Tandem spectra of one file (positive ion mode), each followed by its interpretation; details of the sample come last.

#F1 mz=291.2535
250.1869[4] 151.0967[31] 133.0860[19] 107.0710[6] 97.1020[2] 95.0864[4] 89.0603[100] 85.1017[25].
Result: C16H35O4+; most likely C16H34O4 as [M+H]+. No structure assigned. Estimated probability 0.99. Retention time: 6.6 min.
Fragment ions: 85.1017 = C6H13+; 107.0710 = C4H11O3+; 151.0967 = C6H15O4+
Possible structures for C16H34O4 [M+H]+ (probability): 2-[2-(2-decoxyethoxy)ethoxy]ethanol, CCCCCCCCCCOCCOCCOCCO: 0.30; 2-[2-[2-(8-methylnonoxy)ethoxy]ethoxy]ethanol, CC(C)CCCCCCCOCCOCCOCCO: 0.16; 2-[2-[2-(7-methylnonoxy)ethoxy]ethoxy]ethanol, CCC(C)CCCCCCOCCOCCOCCO: 0.06; 2-[2-[2-(3-methylnonoxy)ethoxy]ethoxy]ethanol, CCCCCCC(C)CCOCCOCCOCCO: 0.06; something else: 0.42

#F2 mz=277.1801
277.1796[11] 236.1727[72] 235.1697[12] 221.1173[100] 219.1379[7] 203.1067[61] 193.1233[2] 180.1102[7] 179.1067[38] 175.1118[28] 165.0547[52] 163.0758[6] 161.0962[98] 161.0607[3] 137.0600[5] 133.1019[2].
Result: Ion formula C17H25O3+; adduct and structure open. Estimated probability 1.00. Retention time: 6.6 min.
Fragment ions: 137.0600 = C8H9O2+; 161.0962 = C11H13O+; 163.0758 = C10H11O2+; 165.0547 = C9H9O3+; 175.1118 = C12H15O+; 179.1067 = C11H15O2+ (loss of C6H10O); 203.1067 = C13H15O2+ (loss of C4H10O); 219.1379 = C14H19O2+ (loss of C3H6O); 221.1173 = C13H17O3+ (loss of C4H8); 235.1697 = C15H23O2+ (loss of C2H2O); 277.1796 = C17H25O3+ (precursor)
Possible structures for C17H24O3 [M+H]+ (probability): CC(C)(C)C1=CC(=CC(=O)CO)C=C(C(C)(C)C)C1=O: 0.10; something else: 0.90

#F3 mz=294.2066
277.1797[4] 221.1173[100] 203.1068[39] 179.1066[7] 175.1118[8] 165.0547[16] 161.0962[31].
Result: Ion formula C17H28NO3+; adduct and structure open. Estimated probability 1.00. Retention time: 6.6 min.
Fragment ions: 161.0962 = C11H13O+; 165.0547 = C9H9O3+; 175.1118 = C12H15O+; 179.1066 = C11H15O2+; 221.1173 = C13H17O3+ (loss of C4H11N)

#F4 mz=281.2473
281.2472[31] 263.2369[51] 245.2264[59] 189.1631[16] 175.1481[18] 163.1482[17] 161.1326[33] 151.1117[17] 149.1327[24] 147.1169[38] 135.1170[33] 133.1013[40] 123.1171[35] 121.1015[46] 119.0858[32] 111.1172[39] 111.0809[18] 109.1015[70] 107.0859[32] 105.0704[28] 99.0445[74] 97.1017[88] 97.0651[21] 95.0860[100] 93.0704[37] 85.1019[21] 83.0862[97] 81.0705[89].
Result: Ion formula C18H33O2+; adduct and structure open. Estimated probability 1.00. Retention time: 6.6 min.
Fragment ions: 81.0705 = C6H9+; 83.0862 = C6H11+; 85.1019 = C6H13+; 93.0704 = C7H9+; 95.0860 = C7H11+; 97.0651 = C6H9O+; 97.1017 = C7H13+; 99.0445 = C5H7O2+; 105.0704 = C8H9+; 107.0859 = C8H11+; 109.1015 = C8H13+; 111.0809 = C7H11O+; 111.1172 = C8H15+; 119.0858 = C9H11+; 121.1015 = C9H13+; 123.1171 = C9H15+; 133.1013 = C10H13+; 135.1170 = C10H15+; 147.1169 = C11H15+; 149.1327 = C11H17+; 151.1117 = C10H15O+; 163.1482 = C12H19+; 245.2264 = C18H29+ (loss of 2 H2O); 263.2369 = C18H31O+ (loss of H2O); 281.2472 = C18H33O2+ (precursor)

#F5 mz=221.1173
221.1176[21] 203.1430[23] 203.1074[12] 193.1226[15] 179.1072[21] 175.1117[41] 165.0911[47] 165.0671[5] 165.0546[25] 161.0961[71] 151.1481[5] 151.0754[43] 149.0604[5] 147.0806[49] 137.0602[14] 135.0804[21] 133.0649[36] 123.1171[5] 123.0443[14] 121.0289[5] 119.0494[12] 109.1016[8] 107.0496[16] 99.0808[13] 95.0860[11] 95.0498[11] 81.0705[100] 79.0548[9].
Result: Ion formula C13H17O3+; adduct and structure open. Estimated probability 0.99. Retention time: 6.6 min.
Fragment ions: 79.0548 = C6H7+; 81.0705 = C6H9+; 95.0498 = C6H7O+; 95.0860 = C7H11+; 99.0808 = C6H11O+; 107.0496 = C7H7O+; 109.1016 = C8H13+; 119.0494 = C8H7O+; 121.0289 = C7H5O2+; 123.0443 = C7H7O2+ (loss of C6H10O); 123.1171 = C9H15+ (loss of C4H2O3); 133.0649 = C9H9O+ (loss of C4H8O2); 135.0804 = C9H11O+ (loss of C4H6O2); 137.0602 = C8H9O2+ (loss of C5H8O); 147.0806 = C10H11O+ (loss of C3H6O2); 149.0604 = C9H9O2+ (loss of C4H8O); 151.0754 = C9H11O2+ (loss of C4H6O); 161.0961 = C11H13O+ (loss of C2H4O2); 165.0546 = C9H9O3+ (loss of C4H8); 165.0911 = C10H13O2+ (loss of C3H4O); 175.1117 = C12H15O+ (loss of CH2O2); 179.1072 = C11H15O2+ (loss of C2H2O); 193.1226 = C12H17O2+ (loss of CO); 203.1074 = C13H15O2+ (loss of H2O); 221.1176 = C13H17O3+ (precursor)

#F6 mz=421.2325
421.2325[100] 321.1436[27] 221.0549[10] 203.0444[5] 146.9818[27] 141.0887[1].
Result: C18H39NaO7P+; most likely C18H39O7P as [M+Na]+. No structure assigned. Estimated probability 1.00. Retention time: 6.6 min.
Fragment ions: 141.0887 = C6H14NaO2+; 146.9818 = C2H5NaO4P+; 203.0444 = C6H13NaO4P+; 221.0549 = C6H15NaO5P+; 321.1436 = C12H27NaO6P+; 421.2325 = C18H39NaO7P+ (precursor)
Possible structures for C18H39O7P [M+Na]+ (probability): Tri(butoxyethyl)phosphate, CCCCOCCOP(=O)(OCCOCCCC)OCCOCCCC: 0.17; something else: 0.83

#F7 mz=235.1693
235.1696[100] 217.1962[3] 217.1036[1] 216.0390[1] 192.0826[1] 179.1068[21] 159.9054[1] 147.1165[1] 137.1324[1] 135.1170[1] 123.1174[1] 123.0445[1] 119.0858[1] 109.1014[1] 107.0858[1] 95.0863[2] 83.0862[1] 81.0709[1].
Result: C15H23O2+; most likely C15H22O2 as [M+H]+. No structure assigned. Estimated probability 0.93. Retention time: 6.6 min.
Fragment ions: 81.0709 = C6H9+; 83.0862 = C6H11+; 95.0863 = C7H11+; 107.0858 = C8H11+; 109.1014 = C8H13+; 119.0858 = C9H11+; 123.0445 = C7H7O2+; 123.1174 = C9H15+; 137.1324 = C10H17+ (loss of C5H6O2); 179.1068 = C11H15O2+ (loss of C4H8); 235.1696 = C15H23O2+ (precursor)
Possible structures for C15H22O2 [M+H]+ (probability): 3,5-Ditert-butyl-4-hydroxybenzaldehyde, CC(C)(C)c1cc(C=O)cc(C(C)(C)C)c1O: 0.33; 3,5-Di-tert-butylsalicylaldehyde, CC(C)(C)c1cc(C=O)c(O)c(C(C)(C)C)c1: 0.07; something else: 0.60

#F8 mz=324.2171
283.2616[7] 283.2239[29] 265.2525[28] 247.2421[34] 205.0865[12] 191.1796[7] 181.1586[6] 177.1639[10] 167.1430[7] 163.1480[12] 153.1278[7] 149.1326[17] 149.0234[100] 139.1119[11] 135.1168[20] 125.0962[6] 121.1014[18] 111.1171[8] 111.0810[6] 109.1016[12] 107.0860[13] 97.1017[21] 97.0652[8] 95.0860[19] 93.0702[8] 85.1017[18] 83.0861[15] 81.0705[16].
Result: C18H30NO4+; most likely C18H26O4 as [M+NH4]+. No structure assigned. Estimated probability 0.95. Retention time: 6.7 min.
Fragment ions: 81.0705 = C6H9+; 83.0861 = C6H11+; 85.1017 = C6H13+; 93.0702 = C7H9+; 95.0860 = C7H11+; 97.0652 = C6H9O+; 97.1017 = C7H13+; 107.0860 = C8H11+; 109.1016 = C8H13+; 111.0810 = C7H11O+; 111.1171 = C8H15+; 121.1014 = C9H13+; 125.0962 = C8H13O+; 135.1168 = C10H15+; 139.1119 = C9H15O+; 149.0234 = C8H5O3+; 149.1326 = C11H17+; 153.1278 = C10H17O+; 163.1480 = C12H19+; 167.1430 = C11H19O+; 177.1639 = C13H21+; 181.1586 = C12H21O+; 191.1796 = C14H23+

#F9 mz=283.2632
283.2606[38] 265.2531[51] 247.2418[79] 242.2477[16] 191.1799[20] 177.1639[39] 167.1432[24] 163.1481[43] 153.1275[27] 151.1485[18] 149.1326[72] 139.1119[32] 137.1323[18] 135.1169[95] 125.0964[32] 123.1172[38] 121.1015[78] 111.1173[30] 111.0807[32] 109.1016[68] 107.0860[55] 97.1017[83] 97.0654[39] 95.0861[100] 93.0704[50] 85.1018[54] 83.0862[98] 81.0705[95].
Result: Ion formula C18H35O2+; adduct and structure open. Estimated probability 1.00. Retention time: 6.7 min.
Fragment ions: 81.0705 = C6H9+; 83.0862 = C6H11+; 85.1018 = C6H13+; 93.0704 = C7H9+; 95.0861 = C7H11+; 97.0654 = C6H9O+; 97.1017 = C7H13+; 107.0860 = C8H11+; 109.1016 = C8H13+; 111.0807 = C7H11O+; 111.1173 = C8H15+; 121.1015 = C9H13+; 123.1172 = C9H15+; 125.0964 = C8H13O+; 135.1169 = C10H15+; 137.1323 = C10H17+; 139.1119 = C9H15O+; 149.1326 = C11H17+; 151.1485 = C11H19+; 153.1275 = C10H17O+; 167.1432 = C11H19O+; 247.2418 = C18H31+ (loss of 2 H2O); 265.2531 = C18H33O+ (loss of H2O)

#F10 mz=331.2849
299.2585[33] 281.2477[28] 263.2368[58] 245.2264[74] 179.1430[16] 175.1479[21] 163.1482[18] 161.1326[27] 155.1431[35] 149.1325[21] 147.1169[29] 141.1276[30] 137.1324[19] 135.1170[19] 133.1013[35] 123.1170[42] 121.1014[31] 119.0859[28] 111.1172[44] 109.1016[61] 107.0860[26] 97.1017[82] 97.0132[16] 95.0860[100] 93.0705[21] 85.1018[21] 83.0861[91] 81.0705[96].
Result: C19H39O4+; most likely C19H38O4 as [M+H]+. No structure assigned. Estimated probability 0.98. Retention time: 6.7 min.
Fragment ions: 81.0705 = C6H9+; 83.0861 = C6H11+; 85.1018 = C6H13+; 93.0705 = C7H9+; 95.0860 = C7H11+; 97.1017 = C7H13+; 107.0860 = C8H11+; 109.1016 = C8H13+; 111.1172 = C8H15+; 119.0859 = C9H11+; 121.1014 = C9H13+; 123.1170 = C9H15+; 133.1013 = C10H13+; 135.1170 = C10H15+; 137.1324 = C10H17+; 141.1276 = C9H17O+; 147.1169 = C11H15+; 149.1325 = C11H17+; 155.1431 = C10H19O+; 161.1326 = C12H17+; 163.1482 = C12H19+; 175.1479 = C13H19+; 179.1430 = C12H19O+; 245.2264 = C18H29+ (loss of CH10O4); 263.2368 = C18H31O+ (loss of CH8O3); 281.2477 = C18H33O2+ (loss of CH6O2); 299.2585 = C18H35O3+ (loss of CH4O)
Possible structures for C19H38O4 [M+H]+ (probability): methyl 10,18-dihydroxyoctadecanoate, COC(=O)CCCCCCCCC(O)CCCCCCCCO: 0.17; methyl 9,18-dihydroxyoctadecanoate, COC(=O)CCCCCCCC(O)CCCCCCCCCO: 0.16; methyl 9,10-dihydroxyoctadecanoate, CCCCCCCCC(O)C(O)CCCCCCCC(=O)OC: 0.06; something else: 0.61

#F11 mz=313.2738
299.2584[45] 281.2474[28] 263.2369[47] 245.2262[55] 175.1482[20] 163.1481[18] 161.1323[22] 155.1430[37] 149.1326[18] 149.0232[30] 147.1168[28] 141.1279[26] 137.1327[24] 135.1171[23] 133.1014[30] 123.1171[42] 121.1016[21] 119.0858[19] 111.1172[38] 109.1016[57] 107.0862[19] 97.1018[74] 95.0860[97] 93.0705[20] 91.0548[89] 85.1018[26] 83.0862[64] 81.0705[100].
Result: Ion formula C19H37O3+; adduct and structure open. Class: Fatty Acyls. Estimated probability 1.00. Retention time: 6.8 min.
Fragment ions: 81.0705 = C6H9+; 83.0862 = C6H11+; 85.1018 = C6H13+; 91.0548 = C7H7+; 93.0705 = C7H9+; 95.0860 = C7H11+; 97.1018 = C7H13+; 107.0862 = C8H11+; 109.1016 = C8H13+; 111.1172 = C8H15+; 119.0858 = C9H11+; 121.1016 = C9H13+; 123.1171 = C9H15+; 133.1014 = C10H13+; 135.1171 = C10H15+; 137.1327 = C10H17+; 141.1279 = C9H17O+; 147.1168 = C11H15+; 149.1326 = C11H17+; 155.1430 = C10H19O+; 161.1323 = C12H17+; 163.1481 = C12H19+; 245.2262 = C18H29+ (loss of CH8O3); 263.2369 = C18H31O+ (loss of CH6O2); 281.2474 = C18H33O2+ (loss of CH4O); 299.2584 = C18H35O3+ (loss of CH2)

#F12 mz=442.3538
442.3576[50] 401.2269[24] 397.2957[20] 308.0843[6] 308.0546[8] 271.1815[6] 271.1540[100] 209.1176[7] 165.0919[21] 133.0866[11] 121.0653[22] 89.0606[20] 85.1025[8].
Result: Ion formula C25H48NO5+; adduct and structure open. Estimated probability 0.96. Retention time: 6.8 min.
Fragment ions: 121.0653 = C8H9O+; 165.0919 = C10H13O2+; 209.1176 = C12H17O3+; 271.1540 = C14H23O5+; 397.2957 = C23H41O5+ (loss of C2H7N); 442.3576 = C25H48NO5+ (precursor)

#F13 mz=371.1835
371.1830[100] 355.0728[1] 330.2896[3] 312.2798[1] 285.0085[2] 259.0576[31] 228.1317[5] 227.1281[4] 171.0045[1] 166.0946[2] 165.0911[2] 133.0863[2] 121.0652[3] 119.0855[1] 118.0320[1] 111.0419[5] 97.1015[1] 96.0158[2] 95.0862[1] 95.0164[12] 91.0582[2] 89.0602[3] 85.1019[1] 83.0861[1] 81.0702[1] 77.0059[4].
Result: Ion formula C20H28NaO5+; adduct and structure open. Estimated probability 0.92. Retention time: 6.8 min.
Fragment ions: 85.1019 = C6H13+; 95.0862 = C7H11+; 111.0419 = C4H8NaO2+; 121.0652 = C8H9O+; 165.0911 = C10H13O2+; 227.1281 = C12H19O4+; 259.0576 = C12H12NaO5+; 371.1830 = C20H28NaO5+ (precursor)

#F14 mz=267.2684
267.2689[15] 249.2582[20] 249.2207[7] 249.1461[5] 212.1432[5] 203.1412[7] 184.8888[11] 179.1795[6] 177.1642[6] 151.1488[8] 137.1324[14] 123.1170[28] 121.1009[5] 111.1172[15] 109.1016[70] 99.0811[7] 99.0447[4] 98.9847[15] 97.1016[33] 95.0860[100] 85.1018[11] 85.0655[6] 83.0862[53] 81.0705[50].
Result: Ion formula C18H35O+; adduct and structure open. Estimated probability 1.00. Retention time: 6.9 min.
Fragment ions: 81.0705 = C6H9+; 83.0862 = C6H11+; 85.0655 = C5H9O+; 85.1018 = C6H13+; 95.0860 = C7H11+; 97.1016 = C7H13+; 99.0811 = C6H11O+; 109.1016 = C8H13+; 111.1172 = C8H15+; 121.1009 = C9H13+; 123.1170 = C9H15+; 137.1324 = C10H17+; 151.1488 = C11H19+; 179.1795 = C13H23+ (loss of C5H12O); 249.2582 = C18H33+ (loss of H2O); 267.2689 = C18H35O+ (precursor)

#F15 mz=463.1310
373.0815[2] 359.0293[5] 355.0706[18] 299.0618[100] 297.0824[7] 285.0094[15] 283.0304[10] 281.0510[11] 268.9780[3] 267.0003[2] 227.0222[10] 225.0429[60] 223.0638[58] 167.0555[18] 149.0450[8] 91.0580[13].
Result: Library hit: CC1CN(c2ccc(OC(F)(F)F)cc2)CC(C)N1S(=O)(=O)c1cccc2c1CC(C(=O)O)C2; C23H25F3N2O5S; [M+H-2H2O]+. Retention time: 6.9 min.
Fragment ions: 91.0580 = C4H11S+; 281.0510 = C16H11NO2S+•; 297.0824 = C20H10FN2+; 299.0618 = C16H13NO3S+•; 355.0706 = C19H10F3N2O2+; 359.0293 = C17H9F2N2O3S+

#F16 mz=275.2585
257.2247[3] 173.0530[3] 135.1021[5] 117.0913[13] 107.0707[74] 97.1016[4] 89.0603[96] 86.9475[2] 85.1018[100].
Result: Ion formula C16H35O3+; adduct and structure open. Estimated probability 1.00. Retention time: 6.9 min.
Fragment ions: 85.1018 = C6H13+; 107.0707 = C4H11O3+; 117.0913 = C6H13O2+; 135.1021 = C6H15O3+

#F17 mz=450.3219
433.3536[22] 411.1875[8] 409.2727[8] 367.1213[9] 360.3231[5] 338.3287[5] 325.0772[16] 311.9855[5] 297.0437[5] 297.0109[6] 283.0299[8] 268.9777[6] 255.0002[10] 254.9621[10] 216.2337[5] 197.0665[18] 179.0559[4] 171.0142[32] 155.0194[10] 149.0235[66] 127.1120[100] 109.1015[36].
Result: Ion formula C26H44NO5+; adduct and structure open. Estimated probability 0.91. Retention time: 7.0 min.
Fragment ions: 109.1015 = C8H13+; 127.1120 = C8H15O+; 149.0235 = C8H5O3+; 216.2337 = C13H30NO+

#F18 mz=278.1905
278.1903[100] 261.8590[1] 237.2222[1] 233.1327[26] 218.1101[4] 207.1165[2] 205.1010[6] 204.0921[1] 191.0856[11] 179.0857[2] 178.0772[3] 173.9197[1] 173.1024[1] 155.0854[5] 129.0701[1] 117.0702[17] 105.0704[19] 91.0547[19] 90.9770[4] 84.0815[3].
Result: Ion formula C20H24N+; adduct and structure open. Estimated probability 1.00. Retention time: 7.0 min.
Fragment ions: 84.0815 = C5H10N+; 91.0547 = C7H7+; 105.0704 = C8H9+; 117.0702 = C9H9+; 129.0701 = C10H9+; 155.0854 = C12H11+; 179.0857 = C14H11+ (loss of C6H13N); 191.0856 = C15H11+ (loss of C5H13N); 205.1010 = C16H13+ (loss of C4H11N); 207.1165 = C16H15+ (loss of C4H9N); 218.1101 = C17H14+•; 233.1327 = C18H17+ (loss of C2H7N); 278.1903 = C20H24N+ (precursor)

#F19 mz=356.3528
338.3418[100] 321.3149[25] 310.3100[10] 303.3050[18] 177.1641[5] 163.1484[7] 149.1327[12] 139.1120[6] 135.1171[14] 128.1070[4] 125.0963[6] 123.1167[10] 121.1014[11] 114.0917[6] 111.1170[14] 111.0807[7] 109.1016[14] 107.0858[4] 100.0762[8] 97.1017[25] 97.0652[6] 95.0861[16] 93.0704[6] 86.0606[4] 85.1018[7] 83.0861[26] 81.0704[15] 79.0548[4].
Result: Ion formula C22H46NO2+; adduct and structure open. Class: Fatty Acyls. Estimated probability 1.00. Retention time: 7.0 min.
Fragment ions: 79.0548 = C6H7+; 81.0704 = C6H9+; 83.0861 = C6H11+; 85.1018 = C6H13+; 86.0606 = C4H8NO+; 93.0704 = C7H9+; 95.0861 = C7H11+; 97.0652 = C6H9O+; 97.1017 = C7H13+; 100.0762 = C5H10NO+; 107.0858 = C8H11+; 109.1016 = C8H13+; 111.0807 = C7H11O+; 111.1170 = C8H15+; 114.0917 = C6H12NO+; 121.1014 = C9H13+; 123.1167 = C9H15+; 125.0963 = C8H13O+; 128.1070 = C7H14NO+; 135.1171 = C10H15+; 139.1120 = C9H15O+; 149.1327 = C11H17+; 163.1484 = C12H19+; 177.1641 = C13H21+; 303.3050 = C22H39+ (loss of 2 H2O + NH3); 321.3149 = C22H41O+ (loss of H2O + NH3); 338.3418 = C22H44NO+ (loss of H2O)

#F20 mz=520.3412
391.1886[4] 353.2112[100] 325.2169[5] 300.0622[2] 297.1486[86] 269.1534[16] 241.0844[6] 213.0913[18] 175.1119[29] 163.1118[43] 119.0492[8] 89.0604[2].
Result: C33H46NO4+; most likely C33H42O4 as [M+NH4]+. No structure assigned. Estimated probability 0.95. Retention time: 7.1 min.
Fragment ions: 119.0492 = C8H7O+; 163.1118 = C11H15O+; 175.1119 = C12H15O+; 213.0913 = C14H13O2+; 269.1534 = C18H21O2+; 297.1486 = C19H21O3+; 325.2169 = C22H29O2+; 353.2112 = C23H29O3+

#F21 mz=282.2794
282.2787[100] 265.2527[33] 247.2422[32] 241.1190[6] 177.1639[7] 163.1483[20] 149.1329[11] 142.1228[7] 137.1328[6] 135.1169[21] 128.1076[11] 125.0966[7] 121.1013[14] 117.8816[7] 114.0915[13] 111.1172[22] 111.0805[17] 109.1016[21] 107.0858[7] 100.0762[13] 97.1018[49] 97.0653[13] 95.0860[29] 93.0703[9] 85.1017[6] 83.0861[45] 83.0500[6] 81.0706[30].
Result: C18H35NO, [M+H]+: FA 18:1 amide or an isomer (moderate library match). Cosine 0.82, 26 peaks. Retention time: 7.1 min.
Fragment ions: 81.0706 = C6H9+; 83.0500 = C5H7O+; 83.0861 = C6H11+; 85.1017 = C6H13+; 93.0703 = C7H9+; 95.0860 = C7H11+; 97.0653 = C6H9O+; 97.1018 = C7H13+; 100.0762 = C5H10NO+; 107.0858 = C8H11+; 109.1016 = C8H13+; 111.0805 = C7H11O+; 111.1172 = C8H15+; 114.0915 = C6H12NO+; 121.1013 = C9H13+; 125.0966 = C8H13O+; 128.1076 = C7H14NO+; 135.1169 = C10H15+; 137.1328 = C10H17+; 142.1228 = C8H16NO+; 149.1329 = C11H17+; 247.2422 = C18H31+ (loss of H2O + NH3); 265.2527 = C18H33O+ (loss of NH3); 282.2787 = C18H36NO+ (precursor)

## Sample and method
Acquired on: Q Exactive
Run type: pooled QC
Dataset: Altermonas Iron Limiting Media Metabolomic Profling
